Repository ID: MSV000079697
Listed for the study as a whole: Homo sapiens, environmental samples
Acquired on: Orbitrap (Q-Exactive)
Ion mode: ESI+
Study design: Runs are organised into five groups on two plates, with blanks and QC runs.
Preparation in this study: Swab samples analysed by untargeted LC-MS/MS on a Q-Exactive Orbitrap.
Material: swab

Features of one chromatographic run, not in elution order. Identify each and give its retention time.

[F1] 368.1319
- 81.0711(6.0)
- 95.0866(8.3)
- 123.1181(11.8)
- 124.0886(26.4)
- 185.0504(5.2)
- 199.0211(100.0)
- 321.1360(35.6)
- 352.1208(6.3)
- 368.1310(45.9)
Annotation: Ion C21H22NO3S+; neutral C21H21NO3S, RDBE 12; structure open. Eluted at 263 s.
Peaks:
81.0711 = C6H9+
95.0866 = C7H11+
199.0211 = C12H7OS+
321.1360 = C20H19NO3+•
368.1310 = C21H22NO3S+ (precursor)

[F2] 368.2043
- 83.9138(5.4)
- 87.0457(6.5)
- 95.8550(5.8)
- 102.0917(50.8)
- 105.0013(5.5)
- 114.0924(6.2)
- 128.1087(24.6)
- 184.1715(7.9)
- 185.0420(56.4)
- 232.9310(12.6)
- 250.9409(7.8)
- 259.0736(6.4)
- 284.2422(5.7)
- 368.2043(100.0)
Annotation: Likely formula C17H31NO6 ([M+Na]+, ion C17H31NNaO6+). This ion alone may not settle the call. Eluted at 67 s.
Peaks:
102.0917 = C5H12NO+
114.0924 = C6H12NO+
185.0420 = C6H10NaO5+
368.2043 = C17H31NNaO6+ (precursor)

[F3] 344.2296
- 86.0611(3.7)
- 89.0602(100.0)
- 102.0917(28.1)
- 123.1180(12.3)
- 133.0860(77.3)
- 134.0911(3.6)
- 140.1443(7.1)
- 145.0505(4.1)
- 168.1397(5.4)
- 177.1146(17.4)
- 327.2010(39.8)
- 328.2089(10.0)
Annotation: The ion is C14H34NO8+. Eluted at 109 s.
Peaks:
89.0602 = C4H9O2+
133.0860 = C6H13O3+
145.0505 = C6H9O4+
168.1397 = C10H18NO+
177.1146 = C11H15NO+•
327.2010 = C14H31O8+

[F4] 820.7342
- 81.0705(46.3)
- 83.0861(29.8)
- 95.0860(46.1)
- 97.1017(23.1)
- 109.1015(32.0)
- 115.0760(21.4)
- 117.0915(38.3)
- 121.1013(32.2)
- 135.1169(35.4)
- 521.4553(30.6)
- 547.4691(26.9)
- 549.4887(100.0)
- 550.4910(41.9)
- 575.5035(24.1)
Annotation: Likely formula C51H94O6 ([M+NH4]+, ion C51H98NO6+). Eluted at 376 s.
Peaks:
81.0705 = C6H9+
83.0861 = C6H11+
95.0860 = C7H11+
97.1017 = C7H13+
109.1015 = C8H13+
115.0760 = C6H11O2+
117.0915 = C6H13O2+
121.1013 = C9H13+
135.1169 = C10H15+
549.4887 = C35H65O4+
575.5035 = C37H67O4+

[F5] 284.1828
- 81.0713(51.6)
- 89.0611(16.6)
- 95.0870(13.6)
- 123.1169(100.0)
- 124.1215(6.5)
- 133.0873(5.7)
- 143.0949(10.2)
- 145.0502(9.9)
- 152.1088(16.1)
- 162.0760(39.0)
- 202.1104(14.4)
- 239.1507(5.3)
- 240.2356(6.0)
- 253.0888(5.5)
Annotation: The ion is C13H27NNaO4+. This ion alone may not settle the call. Eluted at 155 s.
Peaks:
133.0873 = C6H13O3+
145.0502 = C6H9O4+
162.0760 = C6H12NO4+

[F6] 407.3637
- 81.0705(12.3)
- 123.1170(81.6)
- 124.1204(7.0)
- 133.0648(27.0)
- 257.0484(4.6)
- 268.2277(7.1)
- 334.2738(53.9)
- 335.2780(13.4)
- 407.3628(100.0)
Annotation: Likely formula C25H46N2O2 ([M+H]+, ion C25H47N2O2+). Eluted at 318 s.
Peaks:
81.0705 = C6H9+
133.0648 = C9H9O+
268.2277 = C16H30NO2+
334.2738 = C21H36NO2+
407.3628 = C25H47N2O2+ (precursor)
Ranked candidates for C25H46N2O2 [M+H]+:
CCCCCCCCCCCCC1CC(=O)N(C2CC(C)(C)NC(C)(C)C2)C1=O 0.45
CCCCCCCCCCCCC1C(=O)CN(C2CC(C)(C)NC(C)(C)C2)C1=O 0.07
CCCCCCCCCCCCC1CC(=O)N(C2CC(C)(C)NC(C)C2C)C1=O 0.06
CCCCCCCCCC(CC)C1CC(=O)N(C2CC(C)(C)NC(C)(C)C2)C1=O 0.03
something else 0.39

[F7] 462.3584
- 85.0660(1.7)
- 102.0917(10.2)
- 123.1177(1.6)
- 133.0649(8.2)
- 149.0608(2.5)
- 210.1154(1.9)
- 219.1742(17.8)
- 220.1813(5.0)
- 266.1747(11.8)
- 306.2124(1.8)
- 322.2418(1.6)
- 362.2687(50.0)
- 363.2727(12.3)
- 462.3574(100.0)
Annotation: Likely formula C28H47NO4 ([M+H]+, ion C28H48NO4+). Eluted at 270 s.
Peaks:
102.0917 = C5H12NO+
133.0649 = C9H9O+
149.0608 = C9H9O2+
219.1742 = C15H23O+
266.1747 = C15H24NO3+
362.2687 = C22H36NO3+
462.3574 = C28H48NO4+ (precursor)
Ranked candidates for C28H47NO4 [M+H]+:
CC(C)(C)c1cc(CCC(=O)OCCN2C(C)(C)CC(O)CC2(C)C)cc(C(C)(C)C)c1O (in silico) 0.18
CC(C)(C)c1cc(CCC(=O)OC2CC(C)(C)N(CCO)C(C)(C)C2)cc(C(C)(C)C)c1O 0.06
CCCCc1cc(CCC(=O)OCCN2C(C)(C)CC(O)CC2(C)C)cc(CCCC)c1O 0.05
something else 0.71

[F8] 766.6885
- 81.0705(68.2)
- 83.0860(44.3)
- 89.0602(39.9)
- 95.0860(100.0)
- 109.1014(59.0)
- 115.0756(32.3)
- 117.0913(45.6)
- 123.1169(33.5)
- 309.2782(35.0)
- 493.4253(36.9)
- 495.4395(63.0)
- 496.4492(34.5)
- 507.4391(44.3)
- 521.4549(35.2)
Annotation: Level 3: TG 44:1 | C47H88O6 | [M+NH4]+. Eluted at 383 s.
Peaks:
81.0705 = C6H9+
83.0860 = C6H11+
95.0860 = C7H11+
109.1014 = C8H13+
115.0756 = C6H11O2+
117.0913 = C6H13O2+
493.4253 = C31H57O4+

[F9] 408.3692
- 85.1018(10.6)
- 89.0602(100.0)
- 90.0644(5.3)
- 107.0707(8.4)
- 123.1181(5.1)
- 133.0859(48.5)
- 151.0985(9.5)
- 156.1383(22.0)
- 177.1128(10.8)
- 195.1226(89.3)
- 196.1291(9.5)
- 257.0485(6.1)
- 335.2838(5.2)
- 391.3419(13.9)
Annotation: The ion is C22H50NO5+. Eluted at 346 s.
Peaks:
85.1018 = C6H13+
107.0707 = C4H11O3+
156.1383 = C9H18NO+
195.1226 = C8H19O5+
391.3419 = C22H47O5+

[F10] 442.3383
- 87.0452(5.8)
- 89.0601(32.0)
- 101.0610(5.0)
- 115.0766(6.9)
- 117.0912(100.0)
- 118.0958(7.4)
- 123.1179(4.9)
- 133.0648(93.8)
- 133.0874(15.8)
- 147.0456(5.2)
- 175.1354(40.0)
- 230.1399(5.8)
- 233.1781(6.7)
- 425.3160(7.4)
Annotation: The ion is C21H48NO8+. This ion alone may not settle the call. Eluted at 215 s.
Peaks:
87.0452 = C4H7O2+
89.0601 = C4H9O2+
101.0610 = C5H9O2+
115.0766 = C6H11O2+
117.0912 = C6H13O2+
133.0648 = C9H9O+
133.0874 = C6H13O3+
147.0456 = C9H7O2+
175.1354 = C12H17N+•
230.1399 = C11H20NO4+

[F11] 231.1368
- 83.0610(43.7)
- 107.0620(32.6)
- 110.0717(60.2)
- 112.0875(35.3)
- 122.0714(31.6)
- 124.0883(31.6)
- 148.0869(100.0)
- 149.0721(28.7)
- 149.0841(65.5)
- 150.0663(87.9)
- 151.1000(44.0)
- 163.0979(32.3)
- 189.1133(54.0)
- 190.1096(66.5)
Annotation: The ion is C11H15N6+. This ion alone may not settle the call. Eluted at 461 s.
Peaks:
83.0610 = C4H7N2+
110.0717 = C5H8N3+
112.0875 = C5H10N3+
122.0714 = C6H8N3+
124.0883 = C6H10N3+
148.0869 = C8H10N3+
163.0979 = C8H11N4+
189.1133 = C10H13N4+
190.1096 = C9H12N5+

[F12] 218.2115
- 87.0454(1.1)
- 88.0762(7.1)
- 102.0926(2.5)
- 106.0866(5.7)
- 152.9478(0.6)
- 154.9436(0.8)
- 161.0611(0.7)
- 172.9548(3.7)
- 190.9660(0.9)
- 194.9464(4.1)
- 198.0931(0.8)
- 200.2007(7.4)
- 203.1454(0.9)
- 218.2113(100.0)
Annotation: The ion is C12H28NO2+. Eluted at 171 s.
Peaks:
200.2007 = C12H26NO+
218.2113 = C12H28NO2+ (precursor)

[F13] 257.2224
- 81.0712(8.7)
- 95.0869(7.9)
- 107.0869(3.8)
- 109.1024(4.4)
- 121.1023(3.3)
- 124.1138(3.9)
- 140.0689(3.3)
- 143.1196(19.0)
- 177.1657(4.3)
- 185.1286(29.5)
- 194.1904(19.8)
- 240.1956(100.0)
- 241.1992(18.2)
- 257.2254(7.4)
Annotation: The ion is C14H29N2O2+. Eluted at 212 s.
Peaks:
109.1024 = C8H13+
185.1286 = C9H17N2O2+
194.1904 = C13H24N+
240.1956 = C14H26NO2+
257.2254 = C14H29N2O2+ (precursor)
Ranked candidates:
13-cyanotridecanoic acid, N#CCCCCCCCCCCCCC(=O)O as [M+NH4]+ 0.18
tetradecanediamide, NC(=O)CCCCCCCCCCCCC(N)=O as [M+H]+ 0.07
something else 0.75

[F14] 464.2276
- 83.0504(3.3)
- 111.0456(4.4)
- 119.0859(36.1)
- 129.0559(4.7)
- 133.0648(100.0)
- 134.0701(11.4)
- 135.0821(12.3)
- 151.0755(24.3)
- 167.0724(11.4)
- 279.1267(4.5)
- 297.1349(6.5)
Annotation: Likely formula C24H30O8 ([M+NH4]+, ion C24H34NO8+). Eluted at 255 s.
Peaks:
119.0859 = C9H11+
129.0559 = C6H9O3+
133.0648 = C9H9O+
151.0755 = C9H11O2+
297.1349 = C15H21O6+

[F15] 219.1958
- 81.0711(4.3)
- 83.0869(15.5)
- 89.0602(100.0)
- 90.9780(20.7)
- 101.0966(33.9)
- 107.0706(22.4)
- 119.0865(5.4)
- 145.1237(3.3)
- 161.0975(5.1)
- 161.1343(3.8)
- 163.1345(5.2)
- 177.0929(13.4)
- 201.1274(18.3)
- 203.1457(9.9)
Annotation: Likely formula C12H26O3 ([M+H]+, ion C12H27O3+). Eluted at 301 s.
Peaks:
81.0711 = C6H9+
101.0966 = C6H13O+
107.0706 = C4H11O3+
Ranked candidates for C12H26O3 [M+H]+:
1-[2-(2-butoxyethoxy)ethoxy]butane, CCCCOCCOCCOCCCC 0.49
something else 0.51

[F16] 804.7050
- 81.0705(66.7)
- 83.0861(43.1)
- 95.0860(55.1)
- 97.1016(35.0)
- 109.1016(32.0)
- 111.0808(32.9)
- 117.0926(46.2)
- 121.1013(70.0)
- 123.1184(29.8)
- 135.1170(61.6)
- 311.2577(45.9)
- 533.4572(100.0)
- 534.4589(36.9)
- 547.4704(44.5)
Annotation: triacylglycerol; TG 47:3; C50H90O6; [M+NH4]+. Sum composition; the individual chains are not resolved. Eluted at 389 s.
Peaks:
81.0705 = C6H9+
83.0861 = C6H11+
95.0860 = C7H11+
97.1016 = C7H13+
109.1016 = C8H13+
111.0808 = C7H11O+
121.1013 = C9H13+
135.1170 = C10H15+
311.2577 = C19H35O3+
533.4572 = C34H61O4+

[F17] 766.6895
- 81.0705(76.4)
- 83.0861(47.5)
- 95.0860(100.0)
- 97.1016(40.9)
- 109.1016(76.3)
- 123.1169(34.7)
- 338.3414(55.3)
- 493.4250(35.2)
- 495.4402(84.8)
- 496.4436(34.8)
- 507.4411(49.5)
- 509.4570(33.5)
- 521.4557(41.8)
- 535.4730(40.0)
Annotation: The ion is C47H92NO6+. Eluted at 351 s.
Peaks:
81.0705 = C6H9+
83.0861 = C6H11+
95.0860 = C7H11+
97.1016 = C7H13+
109.1016 = C8H13+
338.3414 = C22H44NO+
493.4250 = C31H57O4+
495.4402 = C31H59O4+
507.4411 = C32H59O4+
509.4570 = C32H61O4+
521.4557 = C33H61O4+
535.4730 = C34H63O4+

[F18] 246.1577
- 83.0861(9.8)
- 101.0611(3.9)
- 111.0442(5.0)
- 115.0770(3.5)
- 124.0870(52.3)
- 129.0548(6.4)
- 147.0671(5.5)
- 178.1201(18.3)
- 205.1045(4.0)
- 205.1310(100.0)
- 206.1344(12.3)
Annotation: The ion is C12H21N3NaO+. This ion alone may not settle the call. Eluted at 178 s.
Peaks:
83.0861 = C6H11+
124.0870 = C6H10N3+
178.1201 = C9H17NNaO+
205.1310 = C10H18N2NaO+

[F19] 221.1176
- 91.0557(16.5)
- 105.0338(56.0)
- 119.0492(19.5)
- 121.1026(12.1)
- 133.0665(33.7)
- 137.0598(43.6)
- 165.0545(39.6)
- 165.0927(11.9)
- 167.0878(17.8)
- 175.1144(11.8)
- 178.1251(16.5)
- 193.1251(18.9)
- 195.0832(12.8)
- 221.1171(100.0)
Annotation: Likely formula C13H16O3 ([M+H]+, ion C13H17O3+). Eluted at 313 s.
Peaks:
105.0338 = C7H5O+
119.0492 = C8H7O+
121.1026 = C9H13+
137.0598 = C8H9O2+
165.0545 = C9H9O3+
221.1171 = C13H17O3+ (precursor)

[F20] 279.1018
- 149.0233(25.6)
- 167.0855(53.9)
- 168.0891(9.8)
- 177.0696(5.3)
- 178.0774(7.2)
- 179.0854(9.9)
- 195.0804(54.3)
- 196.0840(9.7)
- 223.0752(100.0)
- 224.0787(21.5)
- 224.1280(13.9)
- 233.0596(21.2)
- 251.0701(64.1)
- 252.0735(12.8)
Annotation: Likely formula C18H14O3 ([M+H]+, ion C18H15O3+). Eluted at 313 s.
Peaks:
149.0233 = C8H5O3+
167.0855 = C13H11+
177.0696 = C14H9+
179.0854 = C14H11+
195.0804 = C14H11O+
223.0752 = C15H11O2+
233.0596 = C16H9O2+
251.0701 = C16H11O3+
Ranked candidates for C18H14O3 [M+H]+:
2-ethoxy-3-phenylnaphthalene-1,4-dione, CCOC1=C(c2ccccc2)C(=O)c2ccccc2C1=O 0.34
2-ethoxy-6-phenylnaphthalene-1,4-dione, CCOC1=CC(=O)c2cc(-c3ccccc3)ccc2C1=O 0.12
2-(4-ethoxyphenyl)naphthalene-1,4-dione, CCOc1ccc(C2=CC(=O)c3ccccc3C2=O)cc1 0.05
2-ethoxy-5-phenylnaphthalene-1,4-dione, CCOC1=CC(=O)c2c(cccc2-c2ccccc2)C1=O 0.03
something else 0.46
